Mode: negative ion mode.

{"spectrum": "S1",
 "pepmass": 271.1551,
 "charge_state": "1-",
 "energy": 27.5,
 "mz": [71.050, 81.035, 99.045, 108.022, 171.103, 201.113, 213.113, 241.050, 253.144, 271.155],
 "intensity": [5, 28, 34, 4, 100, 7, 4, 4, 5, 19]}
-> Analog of FA 18:2;O3; mass difference -56.0626, -C4H8. Ion C14H23O5-, neutral C14H24O5. The scaffold is a hypothesis. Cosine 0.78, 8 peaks.
Peaks: 81.035 C5H5O- | 99.045 C5H7O2- | 171.103 C9H15O3- | 201.113 C10H17O4- | 213.113 C11H17O4- | 253.144 C14H21O4- | 271.155 C14H23O5- precursor

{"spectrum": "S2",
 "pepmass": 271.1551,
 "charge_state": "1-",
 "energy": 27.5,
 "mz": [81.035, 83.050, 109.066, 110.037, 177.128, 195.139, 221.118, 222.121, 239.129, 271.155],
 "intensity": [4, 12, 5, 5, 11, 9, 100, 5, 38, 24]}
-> Likely formula C14H24O5 ([M-H]-, ion C14H23O5-).
Peaks: 81.035 C5H5O- | 83.050 C5H7O- | 109.066 C7H9O- | 177.128 C12H17O- | 195.139 C12H19O2- | 221.118 C13H17O3- | 239.129 C13H19O4- | 271.155 C14H23O5- precursor

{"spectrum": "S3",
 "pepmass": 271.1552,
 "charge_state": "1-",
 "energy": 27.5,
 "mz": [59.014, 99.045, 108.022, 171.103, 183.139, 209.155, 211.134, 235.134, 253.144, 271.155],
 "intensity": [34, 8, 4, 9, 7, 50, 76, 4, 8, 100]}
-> The ion is C14H23O5-.
Peaks: 59.014 C2H3O2- | 99.045 C5H7O2- | 171.103 C9H15O3- | 183.139 C11H19O2- | 209.155 C13H21O2- | 211.134 C12H19O3- | 235.134 C14H19O3- | 253.144 C14H21O4- | 271.155 C14H23O5- precursor

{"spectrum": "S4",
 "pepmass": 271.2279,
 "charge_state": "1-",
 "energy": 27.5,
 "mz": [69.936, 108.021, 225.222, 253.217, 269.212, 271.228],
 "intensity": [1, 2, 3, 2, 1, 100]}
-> The ion is C16H31O3-.
Peaks: 225.222 C15H29O- | 253.217 C16H29O2- | 271.228 C16H31O3- precursor

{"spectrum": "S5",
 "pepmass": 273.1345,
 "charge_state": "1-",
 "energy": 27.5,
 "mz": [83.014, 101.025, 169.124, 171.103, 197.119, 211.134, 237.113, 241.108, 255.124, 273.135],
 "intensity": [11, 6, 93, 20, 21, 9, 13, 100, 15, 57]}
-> Likely formula C13H22O6 ([M-H]-, ion C13H21O6-).
Peaks: 83.014 C4H3O2- | 101.025 C4H5O3- | 169.124 C10H17O2- | 171.103 C9H15O3- | 197.119 C11H17O3- | 211.134 C12H19O3- | 237.113 C13H17O4- | 241.108 C12H17O5- | 255.124 C13H19O5- | 273.135 C13H21O6- precursor

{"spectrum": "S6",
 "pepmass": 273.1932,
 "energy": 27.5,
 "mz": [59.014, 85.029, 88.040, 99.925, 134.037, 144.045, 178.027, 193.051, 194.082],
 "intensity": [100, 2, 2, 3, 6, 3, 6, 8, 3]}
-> Unassigned.

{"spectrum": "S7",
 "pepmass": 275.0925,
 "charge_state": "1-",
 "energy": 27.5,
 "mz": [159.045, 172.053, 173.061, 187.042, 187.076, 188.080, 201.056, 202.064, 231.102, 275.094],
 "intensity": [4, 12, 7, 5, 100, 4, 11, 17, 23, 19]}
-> The ion is C15H15O5-.
Peaks: 159.045 C10H7O2- | 172.053 C11H8O2-• | 173.061 C11H9O2- | 187.076 C12H11O2- | 201.056 C12H9O3- | 202.064 C12H10O3-• | 231.102 C14H15O3- | 275.094 C15H15O5- precursor

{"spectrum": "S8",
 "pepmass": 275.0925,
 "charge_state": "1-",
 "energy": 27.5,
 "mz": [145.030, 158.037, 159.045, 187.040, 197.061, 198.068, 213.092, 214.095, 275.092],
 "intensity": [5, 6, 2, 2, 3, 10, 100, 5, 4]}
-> Likely formula C15H16O5 ([M-H]-, ion C15H15O5-).
Peaks: 145.030 C9H5O2- | 198.068 C13H10O2-• | 213.092 C14H13O2- | 275.092 C15H15O5- precursor

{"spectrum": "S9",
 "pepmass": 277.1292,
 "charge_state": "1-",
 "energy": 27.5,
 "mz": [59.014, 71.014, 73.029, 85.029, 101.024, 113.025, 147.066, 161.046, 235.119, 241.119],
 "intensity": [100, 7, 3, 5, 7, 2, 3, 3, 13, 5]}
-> Likely formula C12H22O7 ([M-H]-, ion C12H21O7-).
Peaks: 59.014 C2H3O2- | 71.014 C3H3O2- | 85.029 C4H5O2- | 101.024 C4H5O3- | 235.119 C10H19O6-

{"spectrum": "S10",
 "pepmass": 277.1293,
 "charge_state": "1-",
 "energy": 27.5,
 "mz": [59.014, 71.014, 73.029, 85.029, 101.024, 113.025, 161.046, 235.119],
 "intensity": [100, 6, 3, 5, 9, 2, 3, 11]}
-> Likely formula C12H22O7 ([M-H]-, ion C12H21O7-).
Peaks: 59.014 C2H3O2- | 71.014 C3H3O2- | 85.029 C4H5O2- | 101.024 C4H5O3- | 235.119 C10H19O6-

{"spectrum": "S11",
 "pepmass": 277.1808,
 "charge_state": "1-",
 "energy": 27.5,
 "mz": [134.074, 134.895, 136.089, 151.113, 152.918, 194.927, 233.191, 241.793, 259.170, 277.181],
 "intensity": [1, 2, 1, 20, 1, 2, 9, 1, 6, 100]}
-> Likely formula C17H26O3 ([M-H]-, ion C17H25O3-). Likely class: Fatty Acyls.
Peaks: 151.113 C10H15O- | 233.191 C16H25O- | 259.170 C17H23O2- | 277.181 C17H25O3- precursor
Possible structures for C17H26O3 [M-H]- (probability): 11% CC1=CCCC2C(CCCCCCC(=O)O)C(=O)CC12 | 6% CCC=CCC1C(=O)C=CC1CCCCCCC(=O)O (in silico) | 4% CC1(C)C2CC(CC=CCCCC(=O)O)C(C=O)C1C2 | 79% something else

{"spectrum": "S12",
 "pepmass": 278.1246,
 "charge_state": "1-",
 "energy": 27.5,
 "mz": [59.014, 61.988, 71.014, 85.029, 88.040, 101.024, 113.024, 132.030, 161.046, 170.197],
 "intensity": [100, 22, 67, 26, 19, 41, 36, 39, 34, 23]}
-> The ion is C11H20NO7-.
Peaks: 59.014 C2H3O2- | 71.014 C3H3O2- | 85.029 C4H5O2- | 88.040 C3H6NO2- | 101.024 C4H5O3- | 113.024 C5H5O3- | 132.030 C4H6NO4- | 161.046 C6H9O5-

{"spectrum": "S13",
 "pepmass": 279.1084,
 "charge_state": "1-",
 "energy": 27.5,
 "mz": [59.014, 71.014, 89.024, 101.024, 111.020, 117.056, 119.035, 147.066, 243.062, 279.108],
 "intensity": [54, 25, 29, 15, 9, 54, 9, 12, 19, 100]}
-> Likely formula C11H20O8 ([M-H]-, ion C11H19O8-).
Peaks: 59.014 C2H3O2- | 71.014 C3H3O2- | 89.024 C3H5O3- | 101.024 C4H5O3- | 117.056 C5H9O3- | 119.035 C4H7O4- | 147.066 C6H11O4- | 279.108 C11H19O8- precursor

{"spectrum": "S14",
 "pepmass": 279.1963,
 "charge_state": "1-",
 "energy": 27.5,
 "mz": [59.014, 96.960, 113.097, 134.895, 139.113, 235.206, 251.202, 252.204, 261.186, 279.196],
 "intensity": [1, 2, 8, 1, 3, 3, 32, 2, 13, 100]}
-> Likely formula C17H28O3 ([M-H]-, ion C17H27O3-).
Peaks: 59.014 C2H3O2- | 113.097 C7H13O- | 139.113 C9H15O- | 235.206 C16H27O- | 251.202 C16H27O2- | 261.186 C17H25O2- | 279.196 C17H27O3- precursor

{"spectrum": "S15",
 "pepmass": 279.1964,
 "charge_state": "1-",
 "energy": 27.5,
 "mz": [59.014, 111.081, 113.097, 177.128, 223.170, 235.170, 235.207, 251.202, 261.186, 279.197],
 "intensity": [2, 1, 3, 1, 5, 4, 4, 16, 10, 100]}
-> Likely formula C17H28O3 ([M-H]-, ion C17H27O3-).
Peaks: 59.014 C2H3O2- | 111.081 C7H11O- | 113.097 C7H13O- | 177.128 C12H17O- | 223.170 C14H23O2- | 235.170 C15H23O2- | 235.207 C16H27O- | 251.202 C16H27O2- | 261.186 C17H25O2- | 279.197 C17H27O3- precursor

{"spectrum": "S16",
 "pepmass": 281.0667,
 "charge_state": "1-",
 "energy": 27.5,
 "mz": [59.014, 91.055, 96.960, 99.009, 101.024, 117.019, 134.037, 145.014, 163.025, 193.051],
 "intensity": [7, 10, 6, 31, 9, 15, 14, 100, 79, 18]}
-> Likely formula C13H14O7 ([M-H]-, ion C13H13O7-).
Peaks: 59.014 C2H3O2- | 91.055 C7H7- | 99.009 C4H3O3- | 101.024 C4H5O3- | 117.019 C4H5O4- | 134.037 C8H6O2-• | 145.014 C5H5O5- | 163.025 C5H7O6- | 193.051 C10H9O4-

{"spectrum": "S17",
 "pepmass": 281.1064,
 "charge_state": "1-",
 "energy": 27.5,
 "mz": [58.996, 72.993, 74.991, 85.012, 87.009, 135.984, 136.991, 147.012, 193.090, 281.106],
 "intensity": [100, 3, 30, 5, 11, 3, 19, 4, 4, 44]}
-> Ion formula probably C11H21O6S-.
Peaks: 58.996 C2H3S- | 74.991 C2H3OS- | 85.012 C4H5S- | 87.009 C3H3O3- | 136.991 C3H5O4S- | 281.106 C11H21O6S- precursor

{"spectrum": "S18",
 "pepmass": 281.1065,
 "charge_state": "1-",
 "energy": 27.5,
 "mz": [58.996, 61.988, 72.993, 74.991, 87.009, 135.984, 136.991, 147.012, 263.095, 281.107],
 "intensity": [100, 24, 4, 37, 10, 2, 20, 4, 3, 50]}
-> Ion formula probably C11H21O6S-.
Peaks: 58.996 C2H3S- | 72.993 C2HO3- | 74.991 C2H3OS- | 87.009 C3H3O3- | 136.991 C3H5O4S- | 281.107 C11H21O6S- precursor

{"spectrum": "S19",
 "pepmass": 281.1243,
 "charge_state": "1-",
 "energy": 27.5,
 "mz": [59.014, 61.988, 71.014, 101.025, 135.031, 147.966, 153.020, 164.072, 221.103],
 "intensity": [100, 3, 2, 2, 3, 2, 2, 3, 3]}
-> The ion is C11H21O8-.
Peaks: 59.014 C2H3O2-

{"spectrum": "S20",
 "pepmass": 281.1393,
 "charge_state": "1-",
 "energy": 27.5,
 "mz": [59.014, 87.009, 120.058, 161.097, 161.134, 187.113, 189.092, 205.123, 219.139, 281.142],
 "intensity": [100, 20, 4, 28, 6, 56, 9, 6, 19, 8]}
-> Likely formula C15H22O5 ([M-H]-, ion C15H21O5-).
Peaks: 59.014 C2H3O2- | 87.009 C3H3O3- | 161.097 C11H13O- | 161.134 C12H17- | 187.113 C13H15O- | 189.092 C12H13O2- | 205.123 C13H17O2- | 219.139 C14H19O2- | 281.142 C15H21O5- precursor

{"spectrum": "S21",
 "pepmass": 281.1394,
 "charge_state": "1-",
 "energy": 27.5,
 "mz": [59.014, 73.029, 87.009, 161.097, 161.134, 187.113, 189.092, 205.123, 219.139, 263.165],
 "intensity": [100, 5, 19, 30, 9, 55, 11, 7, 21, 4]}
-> Likely formula C15H22O5 ([M-H]-, ion C15H21O5-).
Peaks: 59.014 C2H3O2- | 73.029 C3H5O2- | 87.009 C3H3O3- | 161.097 C11H13O- | 161.134 C12H17- | 187.113 C13H15O- | 189.092 C12H13O2- | 205.123 C13H17O2- | 219.139 C14H19O2-

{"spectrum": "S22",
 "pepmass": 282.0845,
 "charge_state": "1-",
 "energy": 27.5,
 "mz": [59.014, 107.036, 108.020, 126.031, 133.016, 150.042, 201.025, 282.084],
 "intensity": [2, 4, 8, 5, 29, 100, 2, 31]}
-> [M-H]- of Guanosine (C10H13N5O5); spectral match. [nH]1c(N)nc(=O)c2ncn(C3OC(CO)C(O)C3O)c12 No standard was run, so an isomer is possible. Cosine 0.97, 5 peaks.
Peaks: 107.036 C4H3N4- | 108.020 C4H2N3O- | 126.031 C4H4N3O2- | 150.042 C5H4N5O- (*n1cnc2c(=O)nc(N)[nH]c21) | 282.084 C10H12N5O5- precursor

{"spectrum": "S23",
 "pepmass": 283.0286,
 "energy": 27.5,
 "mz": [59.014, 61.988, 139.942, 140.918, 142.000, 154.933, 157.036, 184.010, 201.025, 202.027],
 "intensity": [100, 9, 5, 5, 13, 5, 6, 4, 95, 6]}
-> No confident match or formula.

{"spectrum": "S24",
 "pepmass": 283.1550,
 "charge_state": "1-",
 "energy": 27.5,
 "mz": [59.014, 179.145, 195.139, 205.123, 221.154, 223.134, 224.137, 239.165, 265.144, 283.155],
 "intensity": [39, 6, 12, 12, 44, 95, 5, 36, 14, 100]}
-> The ion is C15H23O5-.
Peaks: 59.014 C2H3O2- | 179.145 C12H19O- | 195.139 C12H19O2- | 205.123 C13H17O2- | 221.154 C14H21O2- | 223.134 C13H19O3- | 239.165 C14H23O3- | 265.144 C15H21O4- | 283.155 C15H23O5- precursor

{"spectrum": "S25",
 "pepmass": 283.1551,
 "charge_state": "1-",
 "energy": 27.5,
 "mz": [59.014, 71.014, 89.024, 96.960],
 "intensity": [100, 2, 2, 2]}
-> The ion is C15H23O5-.
Peaks: 59.014 C2H3O2-

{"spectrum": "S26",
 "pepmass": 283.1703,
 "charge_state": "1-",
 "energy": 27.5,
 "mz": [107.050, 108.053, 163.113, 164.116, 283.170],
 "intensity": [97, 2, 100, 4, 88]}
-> Likely formula C19H24O2 ([M-H]-, ion C19H23O2-).
Peaks: 107.050 C7H7O- | 163.113 C11H15O- | 283.170 C19H23O2- precursor
Possible structures for C19H24O2 [M-H]- (probability): 47% Cc1ccc(O)c(Cc2cc(C)cc(C(C)(C)C)c2O)c1 | 53% something else

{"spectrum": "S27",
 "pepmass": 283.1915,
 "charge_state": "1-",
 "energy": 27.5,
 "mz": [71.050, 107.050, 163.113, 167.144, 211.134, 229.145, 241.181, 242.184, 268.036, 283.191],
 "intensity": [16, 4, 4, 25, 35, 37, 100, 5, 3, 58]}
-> Likely formula C16H28O4 ([M-H]-, ion C16H27O4-).
Peaks: 71.050 C4H7O- | 163.113 C11H15O- | 167.144 C11H19O- | 211.134 C12H19O3- | 229.145 C12H21O4- | 241.181 C14H25O3- | 283.191 C16H27O4- precursor

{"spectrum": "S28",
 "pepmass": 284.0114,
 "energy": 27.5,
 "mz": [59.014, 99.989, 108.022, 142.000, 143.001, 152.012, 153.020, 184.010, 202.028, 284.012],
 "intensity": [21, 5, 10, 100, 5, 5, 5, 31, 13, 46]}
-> No annotation.

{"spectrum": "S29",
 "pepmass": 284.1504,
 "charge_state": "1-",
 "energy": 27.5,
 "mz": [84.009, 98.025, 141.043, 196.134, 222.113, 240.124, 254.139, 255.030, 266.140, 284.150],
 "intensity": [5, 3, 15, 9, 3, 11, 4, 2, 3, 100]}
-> Likely formula C14H23NO5 ([M-H]-, ion C14H22NO5-).
Peaks: 84.009 C3H2NO2- | 98.025 C4H4NO2- | 141.043 C6H7NO3-• | 196.134 C11H18NO2- | 222.113 C12H16NO3- | 240.124 C12H18NO4- | 254.139 C13H20NO4- | 266.140 C14H20NO4- | 284.150 C14H22NO5- precursor

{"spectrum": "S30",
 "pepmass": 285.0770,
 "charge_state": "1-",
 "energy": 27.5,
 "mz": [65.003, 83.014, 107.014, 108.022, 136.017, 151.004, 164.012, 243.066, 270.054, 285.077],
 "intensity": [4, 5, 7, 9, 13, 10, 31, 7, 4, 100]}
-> [M-H]-, C16H14O5, COc1ccc(C2CC(=O)c3c(O)cc(O)cc3O2)cc1, isosakuranetin [level 2] Stereochemistry is not determined.
Peaks: 65.003 C4HO- | 83.014 C4H3O2- | 108.022 C6H4O2-• | 136.017 C7H4O3-• | 243.066 C14H11O4- | 270.054 C15H10O5-• | 285.077 C16H13O5- precursor

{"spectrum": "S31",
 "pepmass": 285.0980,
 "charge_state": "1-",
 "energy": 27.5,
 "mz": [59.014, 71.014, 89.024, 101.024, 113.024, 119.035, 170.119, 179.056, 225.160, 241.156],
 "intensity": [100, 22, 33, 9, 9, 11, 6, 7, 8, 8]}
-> Likely formula C13H18O7 ([M-H]-, ion C13H17O7-).
Peaks: 59.014 C2H3O2- | 71.014 C3H3O2- | 89.024 C3H5O3- | 101.024 C4H5O3- | 113.024 C5H5O3- | 119.035 C4H7O4- | 179.056 C6H11O6-
Possible structures for C13H18O7 [M-H]- (probability): 19% 2-hydroxybenzyl beta-d-glucopyranoside, OCC1OC(OCc2ccccc2O)C(O)C(O)C1O | 3% OCC1OC(OCc2ccc(O)cc2)C(O)C(O)C1O | 78% something else

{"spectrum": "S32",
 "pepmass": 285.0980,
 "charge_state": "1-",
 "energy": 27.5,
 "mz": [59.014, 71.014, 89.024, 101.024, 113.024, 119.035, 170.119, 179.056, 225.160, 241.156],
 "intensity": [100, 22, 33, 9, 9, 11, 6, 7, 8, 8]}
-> Likely formula C13H18O7 ([M-H]-, ion C13H17O7-).
Peaks: 59.014 C2H3O2- | 71.014 C3H3O2- | 89.024 C3H5O3- | 101.024 C4H5O3- | 113.024 C5H5O3- | 119.035 C4H7O4- | 179.056 C6H11O6-
Possible structures for C13H18O7 [M-H]- (probability): 19% 2-hydroxybenzyl beta-d-glucopyranoside, OCC1OC(OCc2ccccc2O)C(O)C(O)C1O | 3% OCC1OC(OCc2ccc(O)cc2)C(O)C(O)C1O | 78% something else

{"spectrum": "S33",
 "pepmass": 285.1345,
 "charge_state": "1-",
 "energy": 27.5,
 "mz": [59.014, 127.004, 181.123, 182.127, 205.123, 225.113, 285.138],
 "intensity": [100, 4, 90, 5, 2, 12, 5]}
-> The ion is C14H21O6-.
Peaks: 59.014 C2H3O2- | 181.123 C11H17O2- | 225.113 C12H17O4- | 285.138 C14H21O6- precursor

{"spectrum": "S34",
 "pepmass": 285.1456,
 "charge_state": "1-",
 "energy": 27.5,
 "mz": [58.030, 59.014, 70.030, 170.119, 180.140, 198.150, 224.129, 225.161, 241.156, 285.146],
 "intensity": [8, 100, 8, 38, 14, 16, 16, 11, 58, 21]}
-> Ion formula probably C13H21N2O5-.
Peaks: 58.030 C2H4NO- | 59.014 C2H3O2- | 70.030 C3H4NO- | 170.119 C9H16NO2- | 180.140 C11H18NO- | 198.150 C11H20NO2- | 224.129 C12H18NO3- | 241.156 C12H21N2O3- | 285.146 C13H21N2O5- precursor

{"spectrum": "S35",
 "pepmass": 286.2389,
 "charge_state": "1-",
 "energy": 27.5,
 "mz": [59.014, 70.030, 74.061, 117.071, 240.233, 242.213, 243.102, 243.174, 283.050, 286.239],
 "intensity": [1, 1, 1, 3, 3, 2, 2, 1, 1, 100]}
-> The ion is C16H32NO3-.
Peaks: 59.014 C2H3O2- | 70.030 C3H4NO- | 74.061 C3H8NO- | 117.071 C9H9- | 240.233 C15H30NO- | 242.213 C14H28NO2- | 286.239 C16H32NO3- precursor

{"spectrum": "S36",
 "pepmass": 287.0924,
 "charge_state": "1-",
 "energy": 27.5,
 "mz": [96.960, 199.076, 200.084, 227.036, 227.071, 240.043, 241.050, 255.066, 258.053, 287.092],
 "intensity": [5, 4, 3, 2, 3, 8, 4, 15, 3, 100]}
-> The ion is C16H15O5-.
Peaks: 199.076 C13H11O2- | 200.084 C13H12O2-• | 227.036 C13H7O4- | 227.071 C14H11O3- | 240.043 C14H8O4-• | 241.050 C14H9O4- | 255.066 C15H11O4- | 258.053 C14H10O5-• | 287.092 C16H15O5- precursor

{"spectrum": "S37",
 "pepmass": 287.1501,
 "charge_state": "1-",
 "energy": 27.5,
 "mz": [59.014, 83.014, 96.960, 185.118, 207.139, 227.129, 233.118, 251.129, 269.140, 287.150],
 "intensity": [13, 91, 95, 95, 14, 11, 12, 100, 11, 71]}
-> The ion is C14H23O6-.
Peaks: 59.014 C2H3O2- | 83.014 C4H3O2- | 185.118 C10H17O3- | 207.139 C13H19O2- | 227.129 C12H19O4- | 233.118 C14H17O3- | 251.129 C14H19O4- | 269.140 C14H21O5- | 287.150 C14H23O6- precursor

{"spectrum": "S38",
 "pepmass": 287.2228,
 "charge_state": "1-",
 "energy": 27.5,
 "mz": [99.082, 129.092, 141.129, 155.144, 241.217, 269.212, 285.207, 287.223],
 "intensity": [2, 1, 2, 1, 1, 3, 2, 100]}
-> The ion is C16H31O4-. Likely class: Fatty Acyls.
Peaks: 99.082 C6H11O- | 129.092 C7H13O2- | 141.129 C9H17O- | 155.144 C10H19O- | 241.217 C15H29O2- | 269.212 C16H29O3- | 287.223 C16H31O4- precursor

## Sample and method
Study organism: Rostellularia procumbens
MS platform: Q Exactive
Project: Reference metabolome of Rostellularia procumbens, several tissues, redundant spectra removed
